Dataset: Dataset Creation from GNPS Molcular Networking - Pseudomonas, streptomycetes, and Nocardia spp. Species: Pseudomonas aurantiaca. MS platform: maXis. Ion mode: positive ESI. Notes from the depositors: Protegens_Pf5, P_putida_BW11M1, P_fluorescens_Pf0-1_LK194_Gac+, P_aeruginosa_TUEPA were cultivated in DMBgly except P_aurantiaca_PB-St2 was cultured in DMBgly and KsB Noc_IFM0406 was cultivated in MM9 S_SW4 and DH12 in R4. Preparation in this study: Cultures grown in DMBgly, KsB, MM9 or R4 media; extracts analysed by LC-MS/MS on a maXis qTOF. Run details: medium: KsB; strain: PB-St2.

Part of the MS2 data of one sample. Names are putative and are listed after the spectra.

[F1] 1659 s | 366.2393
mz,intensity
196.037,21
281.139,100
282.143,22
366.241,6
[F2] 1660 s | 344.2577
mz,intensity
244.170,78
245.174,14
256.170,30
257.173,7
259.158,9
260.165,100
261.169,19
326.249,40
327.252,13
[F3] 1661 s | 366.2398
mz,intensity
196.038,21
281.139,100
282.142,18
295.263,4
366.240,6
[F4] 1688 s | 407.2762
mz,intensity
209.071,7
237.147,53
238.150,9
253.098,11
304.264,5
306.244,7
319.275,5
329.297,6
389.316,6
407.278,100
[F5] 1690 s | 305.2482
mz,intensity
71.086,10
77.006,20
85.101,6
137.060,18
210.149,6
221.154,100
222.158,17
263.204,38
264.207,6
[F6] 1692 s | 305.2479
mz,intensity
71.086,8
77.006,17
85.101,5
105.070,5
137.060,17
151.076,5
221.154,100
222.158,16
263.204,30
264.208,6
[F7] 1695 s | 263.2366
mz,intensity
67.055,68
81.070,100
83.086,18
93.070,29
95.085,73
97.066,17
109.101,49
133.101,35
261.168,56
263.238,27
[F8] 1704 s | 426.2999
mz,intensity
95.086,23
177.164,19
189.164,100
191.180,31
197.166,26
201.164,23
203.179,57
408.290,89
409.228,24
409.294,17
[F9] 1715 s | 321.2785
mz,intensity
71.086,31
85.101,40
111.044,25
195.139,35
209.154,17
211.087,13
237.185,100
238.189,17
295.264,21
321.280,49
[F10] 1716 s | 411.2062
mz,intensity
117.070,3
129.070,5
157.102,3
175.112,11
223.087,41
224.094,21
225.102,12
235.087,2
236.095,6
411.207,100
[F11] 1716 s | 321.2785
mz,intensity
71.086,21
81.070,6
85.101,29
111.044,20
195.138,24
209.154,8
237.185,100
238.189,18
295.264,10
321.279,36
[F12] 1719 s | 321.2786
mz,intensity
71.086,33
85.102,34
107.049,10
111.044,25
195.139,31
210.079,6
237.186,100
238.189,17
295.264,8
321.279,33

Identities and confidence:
F1 (366.2393): Ion C22H33NNaO2+, likely [M+Na]+ of C22H33NO2; structure open. This ion alone may not settle the call. Estimated probability 0.91.
F2 (344.2577): Ion C22H34NO2+, likely [M+H]+ of C22H33NO2; structure open. Estimated probability 0.98.
F3 (366.2398): Ion C22H33NNaO2+, likely [M+Na]+ of C22H33NO2; structure open. This ion alone may not settle the call.
F4 (407.2762): No confident match or formula.
F5 (305.2482): The ion is C20H33O2+. Estimated probability 0.98.
F6 (305.2479): The ion is C20H33O2+.
F7 (263.2366): The ion is C18H31O+. Likely class: Fatty Acyls.
F8 (426.2999): The ion is C27H40NO3+. Estimated probability 0.92.
F9 (321.2785): Ion C21H37O2+, likely [M+H]+ of C21H36O2; structure open. Likely class: Phenols. Estimated probability 0.98.
F10 (411.2062): Best ion formula, uncertain: C27H27N2O2+. Estimated probability 0.58.
F11 (321.2785): Fragments: 237.185 C15H25O2+, 85.101 C6H13+. Ion C21H37O2+, likely [M+H]+ of C21H36O2; structure open. Likely class: Phenols. Estimated probability 0.98.
F12 (321.2786): Ion C21H37O2+, likely [M+H]+ of C21H36O2; structure open. Likely class: Phenols.
